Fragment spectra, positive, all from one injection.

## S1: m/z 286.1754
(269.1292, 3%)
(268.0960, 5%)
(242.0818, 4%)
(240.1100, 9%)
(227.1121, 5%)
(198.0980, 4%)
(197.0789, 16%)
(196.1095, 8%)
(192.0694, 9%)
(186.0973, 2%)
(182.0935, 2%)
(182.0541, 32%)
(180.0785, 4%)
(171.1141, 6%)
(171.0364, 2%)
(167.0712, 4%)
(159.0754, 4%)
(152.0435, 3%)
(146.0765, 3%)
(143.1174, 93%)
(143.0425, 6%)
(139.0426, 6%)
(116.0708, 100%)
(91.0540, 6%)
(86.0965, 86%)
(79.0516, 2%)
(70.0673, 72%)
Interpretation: C13H24N3O4+; most likely C13H23N3O4 as [M+H]+. No structure assigned. Likely class: Carboxylic acids and derivatives. (p = 0.96). RT = 4.6 min.
Peaks: 86.0965 = C5H12N+; 91.0540 = C7H7+; 116.0708 = C5H10NO2+; 143.1174 = C7H15N2O+; 167.0712 = C9H11O3+; 171.1141 = C8H15N2O2+; 197.0789 = C8H11N3O3+•
Structure candidates for C13H23N3O4 [M+H]+, most likely first: Gly-Ile-Pro, CCC(C)C(NC(=O)CN)C(=O)N1CCCC1C(=O)O 46%; Gly-Leu-Pro, CC(C)CC(NC(=O)CN)C(=O)N1CCCC1C(=O)O 4%; none of these 50%

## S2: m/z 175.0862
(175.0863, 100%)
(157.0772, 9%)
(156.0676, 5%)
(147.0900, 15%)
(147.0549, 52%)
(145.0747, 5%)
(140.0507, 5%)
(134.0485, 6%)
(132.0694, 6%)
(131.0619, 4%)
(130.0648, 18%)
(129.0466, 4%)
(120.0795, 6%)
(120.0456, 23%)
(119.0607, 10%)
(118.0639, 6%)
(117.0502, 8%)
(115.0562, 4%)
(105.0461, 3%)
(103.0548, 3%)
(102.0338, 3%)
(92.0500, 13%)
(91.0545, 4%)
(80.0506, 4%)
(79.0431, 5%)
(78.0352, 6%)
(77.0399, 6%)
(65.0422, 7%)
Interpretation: C10H11N2O+; most likely C10H10N2O as [M+H]+. No structure assigned. (p = 0.97). RT = 4.7 min.
Peaks: 80.0506 = C5H6N+ (C5H5NO lost); 91.0545 = C7H7+ (C3H4N2O lost); 92.0500 = C6H6N+ (C4H5NO lost); 102.0338 = C7H4N+ (C3H7NO lost); 103.0548 = C8H7+ (C2H4N2O lost); 119.0607 = C7H7N2+ (C3H4O lost); 120.0456 = C7H6NO+ (C3H5N lost); 130.0648 = C9H8N+ (CH3NO lost); 132.0694 = C8H8N2+•; 134.0485 = C7H6N2O+•; 140.0507 = C10H6N+ (H2O + NH3 lost); 147.0549 = C8H7N2O+ (C2H4 lost); 157.0772 = C10H9N2+ (H2O lost); 175.0863 = C10H11N2O+ (precursor)

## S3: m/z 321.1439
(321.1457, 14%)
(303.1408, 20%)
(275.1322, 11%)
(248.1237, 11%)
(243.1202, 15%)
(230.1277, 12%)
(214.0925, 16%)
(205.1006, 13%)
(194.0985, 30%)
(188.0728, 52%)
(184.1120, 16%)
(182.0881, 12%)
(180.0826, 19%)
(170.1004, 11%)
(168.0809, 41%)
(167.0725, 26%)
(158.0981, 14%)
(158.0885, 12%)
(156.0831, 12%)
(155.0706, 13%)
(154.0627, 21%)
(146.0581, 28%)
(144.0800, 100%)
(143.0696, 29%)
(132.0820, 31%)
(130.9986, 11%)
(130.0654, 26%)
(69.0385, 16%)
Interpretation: C16H21N2O5+; most likely C16H20N2O5 as [M+H]+. No structure assigned. (p = 0.92). RT = 4.7 min.
Peaks: 130.0654 = C9H8N+; 130.9986 = C4H3O5+; 132.0820 = C9H10N+; 143.0696 = C7H11O3+; 144.0800 = C10H10N+; 154.0627 = C8H10O3+•; 155.0706 = C8H11O3+; 167.0725 = C12H9N+•; 168.0809 = C12H10N+; 184.1120 = C13H14N+; 321.1457 = C16H21N2O5+ (precursor)

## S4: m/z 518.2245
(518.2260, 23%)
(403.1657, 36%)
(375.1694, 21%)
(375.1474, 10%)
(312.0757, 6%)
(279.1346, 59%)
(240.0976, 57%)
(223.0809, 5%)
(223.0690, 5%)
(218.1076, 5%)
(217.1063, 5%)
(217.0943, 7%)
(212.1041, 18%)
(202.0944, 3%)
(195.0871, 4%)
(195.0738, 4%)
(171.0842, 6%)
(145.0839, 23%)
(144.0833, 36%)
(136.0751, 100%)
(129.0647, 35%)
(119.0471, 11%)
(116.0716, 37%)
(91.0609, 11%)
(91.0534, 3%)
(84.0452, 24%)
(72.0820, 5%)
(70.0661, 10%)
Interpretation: C24H32N5O8+; most likely C24H31N5O8 as [M+H]+. No structure assigned. Likely class: Polypeptides. (p = 0.97). RT = 4.8 min.
Peaks: 70.0661 = C4H8N+; 72.0820 = C4H10N+; 84.0452 = C4H6NO+; 116.0716 = C5H10NO2+; 119.0471 = C6H5N3+•; 136.0751 = C8H10NO+; 212.1041 = C9H14N3O3+; 217.0943 = C7H13N4O4+; 223.0809 = C8H15O7+; 240.0976 = C10H14N3O4+; 279.1346 = C14H19N2O4+; 375.1474 = C21H19N4O3+; 518.2260 = C24H32N5O8+ (precursor)
Structure candidates for C24H31N5O8 [M+H]+, most likely first: NC(=O)CCC(NC(=O)C1CCC(=O)N1)C(=O)NC(Cc1ccc(O)cc1)C(=O)N1CCCC1C(=O)O (in silico) 14%; none of these 86%

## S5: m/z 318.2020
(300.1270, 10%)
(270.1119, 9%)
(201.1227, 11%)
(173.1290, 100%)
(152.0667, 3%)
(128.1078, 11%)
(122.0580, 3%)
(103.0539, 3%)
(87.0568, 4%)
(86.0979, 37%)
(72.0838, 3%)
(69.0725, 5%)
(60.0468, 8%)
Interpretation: C14H28N3O5+; most likely C14H27N3O5 as [M+H]+. No structure assigned. (p = 0.97). RT = 4.8 min.
Peaks: 128.1078 = C7H14NO+; 173.1290 = C8H17N2O2+; 201.1227 = C9H17N2O3+
Structure candidates for C14H27N3O5 [M+H]+, most likely first: Ser-Ile-Val, CCC(C)C(NC(=O)C(N)CO)C(=O)NC(C(=O)O)C(C)C 35%; Ser-Leu-Val, CC(C)CC(NC(=O)C(N)CO)C(=O)NC(C(=O)O)C(C)C 11%; none of these 54%

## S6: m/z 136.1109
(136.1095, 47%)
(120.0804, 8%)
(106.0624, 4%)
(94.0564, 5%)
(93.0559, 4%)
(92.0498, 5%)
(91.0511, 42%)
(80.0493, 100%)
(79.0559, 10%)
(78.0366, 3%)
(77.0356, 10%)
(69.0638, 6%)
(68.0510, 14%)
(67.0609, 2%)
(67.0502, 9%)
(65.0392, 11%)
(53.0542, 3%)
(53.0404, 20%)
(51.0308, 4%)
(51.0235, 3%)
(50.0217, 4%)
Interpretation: Composition C9H14N+; not identified further. Possibly formed in the source. (p = 0.98). RT = 4.8 min.
Peaks: 65.0392 = C5H5+ (C4H9N lost); 80.0493 = C5H6N+ (C4H8 lost); 92.0498 = C6H6N+ (C3H8 lost); 120.0804 = C8H10N+ (CH4 lost)

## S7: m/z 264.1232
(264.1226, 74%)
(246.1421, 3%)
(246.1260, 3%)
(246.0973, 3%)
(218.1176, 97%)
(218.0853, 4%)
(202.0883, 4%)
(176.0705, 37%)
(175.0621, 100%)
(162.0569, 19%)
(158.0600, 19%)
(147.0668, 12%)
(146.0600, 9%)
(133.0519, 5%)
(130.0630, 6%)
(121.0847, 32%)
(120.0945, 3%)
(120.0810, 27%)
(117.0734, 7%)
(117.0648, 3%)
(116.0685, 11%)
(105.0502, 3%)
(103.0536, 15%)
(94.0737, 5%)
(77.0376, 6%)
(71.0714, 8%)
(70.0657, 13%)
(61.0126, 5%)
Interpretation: Composition C14H18NO4+; not identified further. Possibly formed in the source. (p = 0.98). RT = 4.9 min.
Peaks: 70.0657 = C4H8N+; 77.0376 = C6H5+; 103.0536 = C8H7+; 120.0810 = C8H10N+; 146.0600 = C9H8NO+; 158.0600 = C10H8NO+; 175.0621 = C10H9NO2+•; 176.0705 = C10H10NO2+ (C4H8O2 lost); 218.1176 = C13H16NO2+ (CH2O2 lost); 264.1226 = C14H18NO4+ (precursor)

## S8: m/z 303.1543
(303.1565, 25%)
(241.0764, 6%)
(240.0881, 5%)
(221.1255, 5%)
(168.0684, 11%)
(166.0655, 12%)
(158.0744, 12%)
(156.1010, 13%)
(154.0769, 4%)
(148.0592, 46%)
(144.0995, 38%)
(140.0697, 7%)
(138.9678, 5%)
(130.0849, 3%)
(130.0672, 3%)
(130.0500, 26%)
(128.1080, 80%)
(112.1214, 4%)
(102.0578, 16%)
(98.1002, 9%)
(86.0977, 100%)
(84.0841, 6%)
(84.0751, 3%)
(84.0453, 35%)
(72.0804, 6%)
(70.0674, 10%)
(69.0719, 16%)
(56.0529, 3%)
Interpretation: C13H23N2O6+; most likely C13H22N2O6 as [M+H]+. No structure assigned. (p = 0.97). RT = 4.9 min.
Peaks: 72.0804 = C4H10N+; 84.0453 = C4H6NO+; 86.0977 = C5H12N+; 128.1080 = C7H14NO+; 130.0500 = C5H8NO3+; 140.0697 = C7H10NO2+; 156.1010 = C8H14NO2+; 166.0655 = C12H8N+; 168.0684 = C11H8N2+•; 240.0881 = C11H14NO5+ (C2H9NO lost); 303.1565 = C13H23N2O6+ (precursor)

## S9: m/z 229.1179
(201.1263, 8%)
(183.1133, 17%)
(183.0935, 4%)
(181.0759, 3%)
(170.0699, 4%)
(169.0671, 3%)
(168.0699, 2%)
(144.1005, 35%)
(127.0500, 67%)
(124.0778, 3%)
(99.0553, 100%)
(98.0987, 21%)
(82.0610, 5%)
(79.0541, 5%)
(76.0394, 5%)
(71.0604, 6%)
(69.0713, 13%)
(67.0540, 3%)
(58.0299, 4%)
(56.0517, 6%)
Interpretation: C10H17N2O4+; most likely C10H16N2O4 as [M+H]+. No structure assigned. (p = 0.96). RT = 4.9 min.
Peaks: 71.0604 = C3H7N2+; 76.0394 = C2H6NO2+; 79.0541 = C6H7+; 99.0553 = C4H7N2O+; 127.0500 = C5H7N2O2+; 183.1133 = C9H15N2O2+ (CH2O2 lost)

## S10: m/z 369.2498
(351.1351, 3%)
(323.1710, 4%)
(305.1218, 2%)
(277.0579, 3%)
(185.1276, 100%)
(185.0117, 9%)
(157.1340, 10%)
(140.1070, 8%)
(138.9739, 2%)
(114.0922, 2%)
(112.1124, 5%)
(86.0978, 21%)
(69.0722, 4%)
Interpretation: Composition C18H33N4O4+; not identified further. Likely class: Carboxylic acids and derivatives. (p = 0.99). RT = 4.9 min.
Peaks: 112.1124 = C7H14N+; 140.1070 = C8H14NO+; 157.1340 = C8H17N2O+; 185.1276 = C9H17N2O2+

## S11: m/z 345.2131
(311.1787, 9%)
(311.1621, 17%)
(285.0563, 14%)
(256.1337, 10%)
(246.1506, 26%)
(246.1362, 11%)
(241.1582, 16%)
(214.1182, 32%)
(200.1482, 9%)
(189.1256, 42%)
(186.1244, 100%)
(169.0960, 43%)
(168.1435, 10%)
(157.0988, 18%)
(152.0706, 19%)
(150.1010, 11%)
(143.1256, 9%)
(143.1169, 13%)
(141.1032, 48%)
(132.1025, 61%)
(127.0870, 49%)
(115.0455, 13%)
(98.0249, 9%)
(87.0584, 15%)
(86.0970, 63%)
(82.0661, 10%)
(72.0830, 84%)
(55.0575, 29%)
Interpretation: C15H29N4O5+; most likely C15H28N4O5 as [M+H]+. No structure assigned. (p = 0.94). RT = 4.9 min.
Peaks: 82.0661 = C5H8N+; 86.0970 = C5H12N+; 98.0249 = C4H4NO2+; 127.0870 = C6H11N2O+; 132.1025 = C6H14NO2+; 141.1032 = C7H13N2O+; 152.0706 = C8H10NO2+; 186.1244 = C8H16N3O2+; 189.1256 = C11H15N3+•; 214.1182 = C9H16N3O3+; 246.1362 = C14H18N2O2+•
Structure candidates for C15H28N4O5 [M+H]+, most likely first: Asn-Val-Ile, CCC(C)C(NC(=O)C(NC(=O)C(N)CC(N)=O)C(C)C)C(=O)O 11%; Asn-Val-Leu, CC(C)CC(NC(=O)C(NC(=O)C(N)CC(N)=O)C(C)C)C(=O)O 5%; none of these 84%

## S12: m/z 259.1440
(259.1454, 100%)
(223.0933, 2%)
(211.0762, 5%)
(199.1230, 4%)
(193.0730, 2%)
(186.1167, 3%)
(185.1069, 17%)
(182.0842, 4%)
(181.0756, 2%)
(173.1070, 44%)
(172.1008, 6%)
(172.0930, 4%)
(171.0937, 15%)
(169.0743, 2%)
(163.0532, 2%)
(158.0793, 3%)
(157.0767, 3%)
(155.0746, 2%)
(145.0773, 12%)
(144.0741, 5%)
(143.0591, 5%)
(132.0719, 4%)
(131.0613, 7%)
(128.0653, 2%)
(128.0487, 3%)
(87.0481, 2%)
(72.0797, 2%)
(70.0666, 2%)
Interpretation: Composition C15H19N2O2+; not identified further. (p = 0.94). RT = 5.0 min.
Peaks: 128.0487 = C9H6N+; 131.0613 = C8H7N2+; 145.0773 = C9H9N2+; 157.0767 = C10H9N2+; 172.1008 = C11H12N2+•; 173.1070 = C11H13N2+ (C4H6O2 lost); 181.0756 = C12H9N2+ (C3H10O2 lost); 185.1069 = C12H13N2+ (C3H6O2 lost); 199.1230 = C13H15N2+ (C2H4O2 lost); 259.1454 = C15H19N2O2+ (precursor)

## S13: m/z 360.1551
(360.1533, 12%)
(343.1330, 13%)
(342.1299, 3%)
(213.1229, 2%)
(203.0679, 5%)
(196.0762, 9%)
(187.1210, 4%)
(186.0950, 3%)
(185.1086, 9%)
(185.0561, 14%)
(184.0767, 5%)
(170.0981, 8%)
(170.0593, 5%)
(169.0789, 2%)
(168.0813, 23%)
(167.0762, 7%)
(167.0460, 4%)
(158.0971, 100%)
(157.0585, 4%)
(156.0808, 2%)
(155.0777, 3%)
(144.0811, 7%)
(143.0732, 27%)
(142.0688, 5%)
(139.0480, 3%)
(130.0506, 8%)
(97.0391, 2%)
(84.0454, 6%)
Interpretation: C18H22N3O5+; most likely C18H21N3O5 as [M+H]+. No structure assigned. (p = 0.98). RT = 5.0 min.
Peaks: 84.0454 = C4H6NO+; 130.0506 = C5H8NO3+; 143.0732 = C10H9N+•; 144.0811 = C10H10N+; 158.0971 = C11H12N+; 168.0813 = C12H10N+; 170.0593 = C11H8NO+; 184.0767 = C12H10NO+; 185.0561 = C7H9N2O4+; 185.1086 = C12H13N2+; 196.0762 = C13H10NO+; 203.0679 = C7H11N2O5+; 360.1533 = C18H22N3O5+ (precursor)
Structure candidates for C18H21N3O5 [M+H]+, most likely first: CC1NC(C(=O)NC(CCC(=O)O)C(=O)O)Cc2c1[nH]c1ccccc21 (in silico) 10%; none of these 90%

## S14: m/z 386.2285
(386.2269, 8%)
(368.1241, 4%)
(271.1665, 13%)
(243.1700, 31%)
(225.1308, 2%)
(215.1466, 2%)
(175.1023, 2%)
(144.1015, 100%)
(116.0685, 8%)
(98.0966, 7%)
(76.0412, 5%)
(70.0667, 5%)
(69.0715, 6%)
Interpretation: C18H32N3O6+; most likely C18H31N3O6 as [M+H]+. No structure assigned. Likely class: Carboxylic acids and derivatives. (p = 0.93). RT = 5.0 min.
Peaks: 98.0966 = C6H12N+; 144.1015 = C7H14NO2+; 243.1700 = C12H23N2O3+; 271.1665 = C13H23N2O4+; 386.2269 = C18H32N3O6+ (precursor)

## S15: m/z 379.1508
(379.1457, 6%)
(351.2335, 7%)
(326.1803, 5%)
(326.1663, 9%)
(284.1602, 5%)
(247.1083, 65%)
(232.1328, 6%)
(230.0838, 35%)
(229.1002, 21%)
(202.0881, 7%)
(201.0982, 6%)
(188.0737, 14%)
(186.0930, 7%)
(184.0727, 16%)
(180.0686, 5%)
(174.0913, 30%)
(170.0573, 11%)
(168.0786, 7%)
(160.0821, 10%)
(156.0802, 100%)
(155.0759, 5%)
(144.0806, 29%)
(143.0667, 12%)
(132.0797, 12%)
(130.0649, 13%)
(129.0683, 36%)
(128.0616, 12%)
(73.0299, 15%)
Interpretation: C18H23N2O7+; most likely C18H22N2O7 as [M+H]+. No structure assigned. (p = 0.94). RT = 5.1 min.
Peaks: 128.0616 = C10H8+•; 130.0649 = C9H8N+; 144.0806 = C10H10N+; 156.0802 = C11H10N+; 170.0573 = C8H10O4+•; 174.0913 = C11H12NO+; 184.0727 = C9H12O4+•; 230.0838 = C16H10N2+•; 232.1328 = C14H18NO2+; 247.1083 = C13H15N2O3+

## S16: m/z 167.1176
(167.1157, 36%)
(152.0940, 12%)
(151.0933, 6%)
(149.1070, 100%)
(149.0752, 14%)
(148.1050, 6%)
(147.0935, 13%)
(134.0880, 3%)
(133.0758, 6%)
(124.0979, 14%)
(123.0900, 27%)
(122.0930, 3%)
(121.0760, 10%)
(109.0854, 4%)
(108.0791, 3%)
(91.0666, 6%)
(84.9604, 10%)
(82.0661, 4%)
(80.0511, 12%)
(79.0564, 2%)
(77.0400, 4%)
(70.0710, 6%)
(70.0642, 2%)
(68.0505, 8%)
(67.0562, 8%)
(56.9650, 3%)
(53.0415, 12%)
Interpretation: C9H15N2O+; most likely C9H14N2O as [M+H]+. No structure assigned. (p = 0.94). RT = 5.1 min.
Peaks: 68.0505 = C4H6N+ (C5H9NO lost); 82.0661 = C5H8N+ (C4H7NO lost); 121.0760 = C7H9N2+ (C2H6O lost); 133.0758 = C8H9N2+ (CH6O lost); 149.1070 = C9H13N2+ (H2O lost); 152.0940 = C8H12N2O+•

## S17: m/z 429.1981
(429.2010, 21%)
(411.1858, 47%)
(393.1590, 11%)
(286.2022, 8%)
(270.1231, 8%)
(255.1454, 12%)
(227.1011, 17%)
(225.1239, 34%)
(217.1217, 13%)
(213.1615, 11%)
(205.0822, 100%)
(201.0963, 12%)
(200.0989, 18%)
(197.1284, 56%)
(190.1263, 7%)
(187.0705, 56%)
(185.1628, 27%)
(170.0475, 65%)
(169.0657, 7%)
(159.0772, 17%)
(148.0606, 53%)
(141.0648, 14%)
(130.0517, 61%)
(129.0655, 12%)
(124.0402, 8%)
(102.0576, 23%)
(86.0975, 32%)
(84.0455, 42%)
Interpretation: C18H29N4O8+; most likely C18H28N4O8 as [M+H]+. No structure assigned. Likely class: Polypeptides. (p = 0.90). RT = 5.1 min.
Peaks: 84.0455 = C4H6NO+; 86.0975 = C5H12N+; 124.0402 = C6H6NO2+; 129.0655 = C5H9N2O2+; 130.0517 = C8H6N2+•; 148.0606 = C5H10NO4+; 159.0772 = C6H11N2O3+; 169.0657 = C12H9O+; 170.0475 = C10H6N2O+•; 187.0705 = C7H11N2O4+; 197.1284 = C10H17N2O2+; 205.0822 = C7H13N2O5+; 213.1615 = C11H21N2O2+; 217.1217 = C14H17O2+; 225.1239 = C11H17N2O3+; 270.1231 = C15H16N3O2+; 286.2022 = C15H28NO4+; 411.1858 = C18H27N4O7+ (H2O lost); 429.2010 = C18H29N4O8+ (precursor)

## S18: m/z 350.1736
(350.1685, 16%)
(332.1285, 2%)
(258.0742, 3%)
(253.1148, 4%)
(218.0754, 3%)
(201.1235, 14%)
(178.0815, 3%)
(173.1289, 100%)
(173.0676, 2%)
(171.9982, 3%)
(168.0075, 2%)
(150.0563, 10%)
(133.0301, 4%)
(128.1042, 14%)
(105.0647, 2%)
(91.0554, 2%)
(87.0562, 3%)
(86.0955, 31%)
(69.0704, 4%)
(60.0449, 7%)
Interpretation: C14H28N3O5S+; most likely C14H27N3O5S as [M+H]+. No structure assigned. Likely class: Carboxylic acids and derivatives. (p = 0.98). RT = 5.1 min.
Peaks: 60.0449 = C2H6NO+; 86.0955 = C5H12N+; 150.0563 = C8H8NO2+; 173.1289 = C8H17N2O2+; 201.1235 = C9H17N2O3+
Structure candidates for C14H27N3O5S [M+H]+, most likely first: Ser-Ile-Met, CCC(C)C(NC(=O)C(N)CO)C(=O)NC(CCSC)C(=O)O 11%; Ser-Leu-Met, CSCCC(NC(=O)C(CC(C)C)NC(=O)C(N)CO)C(=O)O 6%; none of these 83%

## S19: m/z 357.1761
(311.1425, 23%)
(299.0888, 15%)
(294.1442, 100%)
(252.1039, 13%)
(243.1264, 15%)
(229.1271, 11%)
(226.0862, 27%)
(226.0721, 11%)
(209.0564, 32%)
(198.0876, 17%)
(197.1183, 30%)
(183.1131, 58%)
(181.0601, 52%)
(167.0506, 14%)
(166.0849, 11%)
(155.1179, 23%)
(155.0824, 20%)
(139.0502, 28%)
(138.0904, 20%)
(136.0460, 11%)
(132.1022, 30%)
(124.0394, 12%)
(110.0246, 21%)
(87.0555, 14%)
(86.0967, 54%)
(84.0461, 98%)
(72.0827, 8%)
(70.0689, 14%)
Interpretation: C15H25N4O6+; most likely C15H24N4O6 as [M+H]+. No structure assigned. (p = 0.94). RT = 5.2 min.
Peaks: 86.0967 = C5H12N+; 87.0555 = C3H7N2O+; 110.0246 = C5H4NO2+; 124.0394 = C6H6NO2+; 132.1022 = C6H14NO2+; 138.0904 = C6H10N4+•; 139.0502 = C6H7N2O2+; 155.0824 = C7H11N2O2+; 155.1179 = C8H15N2O+; 181.0601 = C8H9N2O3+; 183.1131 = C9H15N2O2+; 197.1183 = C11H17O3+; 198.0876 = C8H12N3O3+; 209.0564 = C9H9N2O4+; 226.0721 = C10H12NO5+; 226.0862 = C14H12NO2+; 294.1442 = C14H20N3O4+ (CH5NO2 lost)

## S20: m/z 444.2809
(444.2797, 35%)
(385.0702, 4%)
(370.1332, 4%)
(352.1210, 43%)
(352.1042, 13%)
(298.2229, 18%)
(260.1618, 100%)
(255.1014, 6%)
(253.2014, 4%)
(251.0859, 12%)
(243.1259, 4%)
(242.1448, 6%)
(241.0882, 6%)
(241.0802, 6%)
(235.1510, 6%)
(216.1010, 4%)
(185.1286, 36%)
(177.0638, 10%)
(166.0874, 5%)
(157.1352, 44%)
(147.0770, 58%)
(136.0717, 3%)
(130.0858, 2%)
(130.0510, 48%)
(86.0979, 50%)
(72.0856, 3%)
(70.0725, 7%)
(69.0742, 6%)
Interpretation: C20H38N5O6+; most likely C20H37N5O6 as [M+H]+. No structure assigned. (p = 0.95). RT = 5.2 min.
Peaks: 130.0510 = C5H8NO3+; 147.0770 = C5H11N2O3+; 166.0874 = C9H12NO2+; 185.1286 = C9H17N2O2+; 242.1448 = C6H20N5O5+; 253.2014 = C13H25N4O+; 260.1618 = C11H22N3O4+; 298.2229 = C14H28N5O2+; 444.2797 = C20H38N5O6+ (precursor)

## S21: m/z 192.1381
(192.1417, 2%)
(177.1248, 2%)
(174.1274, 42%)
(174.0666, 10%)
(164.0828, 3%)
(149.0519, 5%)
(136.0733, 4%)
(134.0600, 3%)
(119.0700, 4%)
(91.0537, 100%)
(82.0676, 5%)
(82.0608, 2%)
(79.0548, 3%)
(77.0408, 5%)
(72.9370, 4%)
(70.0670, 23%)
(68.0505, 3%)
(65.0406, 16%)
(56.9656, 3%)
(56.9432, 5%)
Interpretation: C12H18NO+; most likely C12H17NO as [M+H]+. No structure assigned. (p = 0.94). RT = 5.2 min.
Peaks: 91.0537 = C7H7+; 174.1274 = C12H16N+ (H2O lost)

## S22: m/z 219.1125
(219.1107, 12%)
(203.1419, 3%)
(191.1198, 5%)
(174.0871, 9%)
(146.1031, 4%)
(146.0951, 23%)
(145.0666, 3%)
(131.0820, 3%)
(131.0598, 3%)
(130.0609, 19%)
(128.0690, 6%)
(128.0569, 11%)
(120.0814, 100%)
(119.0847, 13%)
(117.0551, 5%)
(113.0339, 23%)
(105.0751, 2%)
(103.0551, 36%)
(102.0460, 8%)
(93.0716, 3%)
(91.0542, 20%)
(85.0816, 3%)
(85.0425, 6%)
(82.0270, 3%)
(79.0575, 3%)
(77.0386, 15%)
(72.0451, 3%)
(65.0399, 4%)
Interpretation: C12H15N2O2+; most likely C12H14N2O2 as [M+H]+. No structure assigned. Likely class: Carboxylic acids and derivatives. (p = 0.94). RT = 5.2 min.
Peaks: 77.0386 = C6H5+; 91.0542 = C7H7+; 103.0551 = C8H7+; 113.0339 = C4H5N2O2+; 119.0847 = C9H11+; 120.0814 = C8H10N+ (C4H5NO2 lost); 219.1107 = C12H15N2O2+ (precursor)
Structure candidates for C12H14N2O2 [M+H]+, most likely first: Cyclo(L-Phe-Ala), CC1NC(=O)C(Cc2ccccc2)NC1=O 26%; none of these 74%

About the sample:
Source given for the study: vinegar
Acquired on: Agilent 5977B,  TripleTOF5600
Material: commercial vinegar
Title: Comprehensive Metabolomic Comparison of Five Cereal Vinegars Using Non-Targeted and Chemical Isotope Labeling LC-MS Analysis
